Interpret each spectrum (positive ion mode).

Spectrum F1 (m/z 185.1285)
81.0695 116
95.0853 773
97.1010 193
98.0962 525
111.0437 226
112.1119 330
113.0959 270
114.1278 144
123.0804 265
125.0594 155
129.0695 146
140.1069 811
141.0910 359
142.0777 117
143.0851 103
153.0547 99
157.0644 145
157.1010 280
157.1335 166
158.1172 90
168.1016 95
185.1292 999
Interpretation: Ion formula C9H17N2O2+; adduct and structure open. (p = 0.99). Observed at 336 s.
Fragment ions: m/z 81.0695 C6H9+ (C3H8N2O2 lost) | m/z 95.0853 C7H11+ (C2H6N2O2 lost) | m/z 97.1010 C7H13+ (C2H4N2O2 lost) | m/z 98.0962 C6H12N+ (C3H5NO2 lost) | m/z 111.0437 C6H7O2+ (C3H10N2 lost) | m/z 112.1119 C7H14N+ (C2H3NO2 lost) | m/z 113.0959 C7H13O+ (C2H4N2O lost) | m/z 114.1278 C7H16N+ (C2HNO2 lost) | m/z 123.0804 C8H11O+ (CH6N2O lost) | m/z 125.0594 C7H9O2+ (C2H8N2 lost) | m/z 140.1069 C8H14NO+ (CH3NO lost) | m/z 141.0910 C8H13O2+ (CH4N2 lost) | m/z 157.1335 C8H17N2O+ (CO lost) | m/z 158.1172 C8H16NO2+ (HCN lost) | m/z 168.1016 C9H14NO2+ (NH3 lost) | m/z 185.1292 precursor

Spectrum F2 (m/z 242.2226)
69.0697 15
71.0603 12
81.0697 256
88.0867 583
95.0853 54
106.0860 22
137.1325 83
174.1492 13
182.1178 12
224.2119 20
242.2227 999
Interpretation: Ion formula probably C13H28N3O+. (p = 0.78). Observed at 350 s.
Fragment ions: m/z 81.0697 C6H9+ (C7H19N3O lost) | m/z 88.0867 C3H10N3+ (C10H18O lost) | m/z 95.0853 C7H11+ (C6H17N3O lost) | m/z 137.1325 C10H17+ (C3H11N3O lost) | m/z 242.2227 precursor

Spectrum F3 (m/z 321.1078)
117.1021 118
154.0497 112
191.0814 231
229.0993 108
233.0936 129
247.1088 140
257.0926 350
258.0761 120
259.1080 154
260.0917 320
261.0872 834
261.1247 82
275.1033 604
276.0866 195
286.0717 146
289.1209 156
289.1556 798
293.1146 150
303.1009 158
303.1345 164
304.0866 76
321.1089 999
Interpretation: Ion formula C15H17N2O6+; adduct and structure open. (p = 0.98). Observed at 356 s.
Fragment ions: m/z 154.0497 C7H8NO3+ (C8H9NO3 lost) | m/z 191.0814 C10H11N2O2+ (C5H6O4 lost) | m/z 257.0926 C14H13N2O3+ (CH2O2 + H2O lost) | m/z 258.0761 C14H12NO4+ (CH5NO2 lost) | m/z 259.1080 C14H15N2O3+ (CH2O3 lost) | m/z 260.0917 C14H14NO4+ (CH3NO2 lost) | m/z 261.0872 C13H13N2O4+ (C2H4O2 lost) | m/z 275.1033 C14H15N2O4+ (CH2O2 lost) | m/z 276.0866 C14H14NO5+ (CH3NO lost) | m/z 286.0717 C15H12NO5+ (H2O + NH3 lost) | m/z 321.1089 precursor

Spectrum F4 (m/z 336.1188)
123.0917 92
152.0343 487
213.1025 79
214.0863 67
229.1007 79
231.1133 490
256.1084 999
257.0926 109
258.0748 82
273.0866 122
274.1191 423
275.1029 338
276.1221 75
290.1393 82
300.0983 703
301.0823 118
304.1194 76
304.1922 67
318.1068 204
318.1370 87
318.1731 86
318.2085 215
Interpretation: Ion formula probably C15H18N3O6+. (p = 0.65). Observed at 367 s.
Possible structures for C15H17N3O6 [M+H]+ (probability): CC1=C(O)C(=O)C2=C(COC(N)=O)C3(O)C4C(CN3C2=C1O)N4C (14%) | COC1=C(C)C(O)=C2C(=C(COC(N)=O)C3(O)C4NC4CN23)C1=O (4%) | other (82%)
Fragment ions: m/z 123.0917 C7H11N2+ | m/z 152.0343 C7H6NO3+ (C8H12N2O3 lost) | m/z 213.1025 C13H13N2O+ (C2H5NO5 lost) | m/z 214.0863 C13H12NO2+ (C2H6N2O4 lost) | m/z 231.1133 C13H15N2O2+ (C2H3NO4 lost) | m/z 256.1084 C14H14N3O2+ (CH4O4 lost) | m/z 257.0926 C14H13N2O3+ (CH5NO3 lost) | m/z 273.0866 C14H13N2O4+ (CH5NO2 lost) | m/z 274.1191 C14H16N3O3+ (CH2O3 lost) | m/z 275.1029 C14H15N2O4+ (CH3NO2 lost) | m/z 300.0983 C15H14N3O4+ (2 H2O lost) | m/z 301.0823 C15H13N2O5+ (H2O + NH3 lost)

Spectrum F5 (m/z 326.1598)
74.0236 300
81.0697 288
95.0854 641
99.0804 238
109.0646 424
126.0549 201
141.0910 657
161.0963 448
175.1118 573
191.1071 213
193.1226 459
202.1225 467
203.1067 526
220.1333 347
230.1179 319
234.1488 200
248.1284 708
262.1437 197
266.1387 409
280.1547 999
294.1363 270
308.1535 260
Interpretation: C16H24NO6+; most likely C16H23NO6 as [M+H]+. No structure assigned. Class: Carboxylic acids and derivatives. (p = 0.93). Observed at 369 s.
Possible structures for C16H23NO6 [M+H]+ (probability): COC(=O)C(C)C=CC=C(C)C1CNC(C(=O)O)C1CC(=O)O (in silico) (8%) | CC(=CC=CC(C)(C)C(=O)O)C1CNC(C(=O)O)C1CC(=O)O (4%) | COC(=O)C1NCC(C(C)=CC=CC(C)C(=O)O)C1CC(=O)O (in silico) (3%) | COC(=O)CC1C(C(C)=CC=CC(C)C(=O)O)CNC1C(=O)O (in silico) (3%) | other (82%)
Fragment ions: m/z 74.0236 C2H4NO2+ | m/z 81.0697 C6H9+ | m/z 95.0854 C7H11+ | m/z 99.0804 C6H11O+ | m/z 109.0646 C7H9O+ | m/z 126.0549 C6H8NO2+ | m/z 141.0910 C8H13O2+ (C8H11NO4 lost) | m/z 161.0963 C11H13O+ (C5H11NO5 lost) | m/z 175.1118 C12H15O+ (C4H9NO5 lost) | m/z 191.1071 C12H15O2+ (C4H9NO4 lost) | m/z 193.1226 C12H17O2+ (C4H7NO4 lost) | m/z 202.1225 C13H16NO+ (C3H8O5 lost) | m/z 203.1067 C13H15O2+ (C3H9NO4 lost) | m/z 220.1333 C13H18NO2+ (C3H6O4 lost) | m/z 230.1179 C14H16NO2+ (C2H8O4 lost) | m/z 234.1488 C14H20NO2+ (C2H4O4 lost) | m/z 248.1284 C14H18NO3+ (C2H6O3 lost) | m/z 262.1437 C15H20NO3+ (CH2O2 + H2O lost) | m/z 266.1387 C14H20NO4+ (C2H4O2 lost) | m/z 280.1547 C15H22NO4+ (CH2O2 lost)

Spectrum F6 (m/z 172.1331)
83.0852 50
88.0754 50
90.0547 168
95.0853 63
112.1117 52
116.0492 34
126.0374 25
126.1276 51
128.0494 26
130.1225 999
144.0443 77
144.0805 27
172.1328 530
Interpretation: C9H18NO2+; most likely C9H17NO2 as [M+H]+. No structure assigned. (p = 0.87). Observed at 370 s.
Fragment ions: m/z 83.0852 C6H11+ (C3H7NO2 lost) | m/z 88.0754 C4H10NO+ (C5H8O lost) | m/z 90.0547 C3H8NO2+ (C6H10 lost) | m/z 95.0853 C7H11+ (C2H7NO2 lost) | m/z 112.1117 C7H14N+ (C2H4O2 lost) | m/z 126.1276 C8H16N+ (CH2O2 lost) | m/z 130.1225 C7H16NO+ (C2H2O lost) | m/z 172.1328 precursor

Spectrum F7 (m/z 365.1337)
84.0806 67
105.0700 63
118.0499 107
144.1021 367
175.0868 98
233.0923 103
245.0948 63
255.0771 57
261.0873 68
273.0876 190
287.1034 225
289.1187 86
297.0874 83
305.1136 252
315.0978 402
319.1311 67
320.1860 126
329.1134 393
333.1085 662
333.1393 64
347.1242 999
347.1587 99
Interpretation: C17H21N2O7+; most likely C17H20N2O7 as [M+H]+. No structure assigned. (p = 0.81). Observed at 372 s.
Fragment ions: m/z 84.0806 C5H10N+ | m/z 105.0700 C8H9+ | m/z 118.0499 C4H8NO3+ | m/z 144.1021 C7H14NO2+ | m/z 175.0868 C10H11N2O+ (C7H10O6 lost) | m/z 233.0923 C12H13N2O3+ (C5H8O4 lost) | m/z 255.0771 C14H11N2O3+ (C3H10O4 lost) | m/z 261.0873 C13H13N2O4+ (C4H8O3 lost) | m/z 273.0876 C14H13N2O4+ (C3H8O3 lost) | m/z 287.1034 C15H15N2O4+ (C2H6O3 lost) | m/z 289.1187 C15H17N2O4+ (C2H4O3 lost) | m/z 297.0874 C16H13N2O4+ (CH8O3 lost) | m/z 305.1136 C15H17N2O5+ (C2H4O2 lost) | m/z 315.0978 C16H15N2O5+ (CH6O2 lost) | m/z 329.1134 C17H17N2O5+ (2 H2O lost) | m/z 333.1085 C16H17N2O6+ (CH4O lost) | m/z 347.1242 C17H19N2O6+ (H2O lost)

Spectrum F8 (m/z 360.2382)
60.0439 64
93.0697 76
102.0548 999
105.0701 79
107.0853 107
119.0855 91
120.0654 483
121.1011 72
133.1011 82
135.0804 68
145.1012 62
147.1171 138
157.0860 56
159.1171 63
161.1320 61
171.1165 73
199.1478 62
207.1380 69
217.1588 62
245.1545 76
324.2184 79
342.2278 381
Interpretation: C18H34NO6+; most likely C18H33NO6 as [M+H]+. No structure assigned. (p = 0.93). Observed at 410 s.
Fragment ions: m/z 60.0439 C2H6NO+ | m/z 93.0697 C7H9+ | m/z 102.0548 C4H8NO2+ | m/z 105.0701 C8H9+ | m/z 107.0853 C8H11+ | m/z 119.0855 C9H11+ | m/z 120.0654 C4H10NO3+ | m/z 121.1011 C9H13+ | m/z 133.1011 C10H13+ | m/z 135.0804 C9H11O+ | m/z 145.1012 C11H13+ | m/z 147.1171 C11H15+ | m/z 157.0860 C8H13O3+ | m/z 159.1171 C12H15+ | m/z 161.1320 C12H17+ (C6H17NO6 lost) | m/z 171.1165 C13H15+ (C5H19NO6 lost) | m/z 199.1478 C15H19+ (C3H15NO6 lost) | m/z 217.1588 C15H21O+ (C3H13NO5 lost) | m/z 342.2278 C18H32NO5+ (H2O lost)

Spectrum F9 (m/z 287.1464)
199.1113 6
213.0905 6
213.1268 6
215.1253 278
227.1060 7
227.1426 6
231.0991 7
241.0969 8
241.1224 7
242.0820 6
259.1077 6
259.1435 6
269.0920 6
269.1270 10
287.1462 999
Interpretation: C12H24NaO6+; most likely C12H24O6 as [M+Na]+. No structure assigned. Class: Carboxylic acids and derivatives. (p = 0.98). Observed at 414 s.
Possible structures for C12H24O6 [M+Na]+ (probability): 3-[2-[2-(2-propoxyethoxy)ethoxy]ethoxy]propanoic acid, CCCOCCOCCOCCOCCC(=O)O (44%) | other (56%)
Fragment ions: m/z 215.1253 C9H20NaO4+ (C3H4O2 lost) | m/z 287.1462 precursor

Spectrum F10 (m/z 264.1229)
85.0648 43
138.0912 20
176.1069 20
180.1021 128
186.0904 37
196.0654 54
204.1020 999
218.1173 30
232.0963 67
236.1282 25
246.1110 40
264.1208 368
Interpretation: Ion formula C14H18NO4+; adduct and structure open. (p = 1.00). Observed at 469 s.
Fragment ions: m/z 85.0648 C5H9O+ (C9H9NO3 lost) | m/z 180.1021 C10H14NO2+ (C4H4O2 lost) | m/z 204.1020 C12H14NO2+ (C2H4O2 lost) | m/z 232.0963 C13H14NO3+ (CH4O lost) | m/z 264.1208 precursor

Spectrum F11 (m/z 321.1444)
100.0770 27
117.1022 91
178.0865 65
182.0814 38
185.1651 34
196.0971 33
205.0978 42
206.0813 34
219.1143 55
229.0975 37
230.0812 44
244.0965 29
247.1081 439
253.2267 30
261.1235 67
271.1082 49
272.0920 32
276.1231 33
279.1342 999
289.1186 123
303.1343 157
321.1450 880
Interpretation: C16H21N2O5+; most likely C16H20N2O5 as [M+H]+. No structure assigned. (p = 0.84). Observed at 481 s.
Fragment ions: m/z 117.1022 C5H13N2O+ | m/z 178.0865 C10H12NO2+ (C6H9NO3 lost) | m/z 205.0978 C11H13N2O2+ (C5H8O3 lost) | m/z 230.0812 C13H12NO3+ (C3H9NO2 lost) | m/z 247.1081 C13H15N2O3+ (C3H6O2 lost) | m/z 261.1235 C14H17N2O3+ (C2H4O2 lost) | m/z 271.1082 C15H15N2O3+ (CH6O2 lost) | m/z 279.1342 C14H19N2O4+ (C2H2O lost) | m/z 289.1186 C15H17N2O4+ (CH4O lost) | m/z 303.1343 C16H19N2O4+ (H2O lost) | m/z 321.1450 precursor

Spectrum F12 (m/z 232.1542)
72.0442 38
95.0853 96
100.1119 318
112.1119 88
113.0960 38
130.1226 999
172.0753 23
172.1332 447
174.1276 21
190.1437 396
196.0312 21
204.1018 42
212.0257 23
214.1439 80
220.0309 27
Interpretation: Ion formula C11H22NO4+; adduct and structure open. Class: Carboxylic acids and derivatives. (p = 0.99). Observed at 487 s.
Fragment ions: m/z 95.0853 C7H11+ (C4H11NO4 lost) | m/z 100.1119 C6H14N+ (C5H8O4 lost) | m/z 112.1119 C7H14N+ (C4H8O4 lost) | m/z 130.1226 C7H16NO+ (C4H6O3 lost) | m/z 172.1332 C9H18NO2+ (C2H4O2 lost) | m/z 190.1437 C9H20NO3+ (C2H2O lost) | m/z 214.1439 C11H20NO3+ (H2O lost)

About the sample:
Source given for the study: environmental samples
Mass spectrometer: Q Exactive
Study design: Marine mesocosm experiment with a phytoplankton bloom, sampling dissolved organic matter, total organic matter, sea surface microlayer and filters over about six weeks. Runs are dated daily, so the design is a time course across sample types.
Preparation in this study: Solid-phase extraction (PPL) of seawater and microlayer samples, then untargeted LC-MS/MS on a Q Exactive.
Sample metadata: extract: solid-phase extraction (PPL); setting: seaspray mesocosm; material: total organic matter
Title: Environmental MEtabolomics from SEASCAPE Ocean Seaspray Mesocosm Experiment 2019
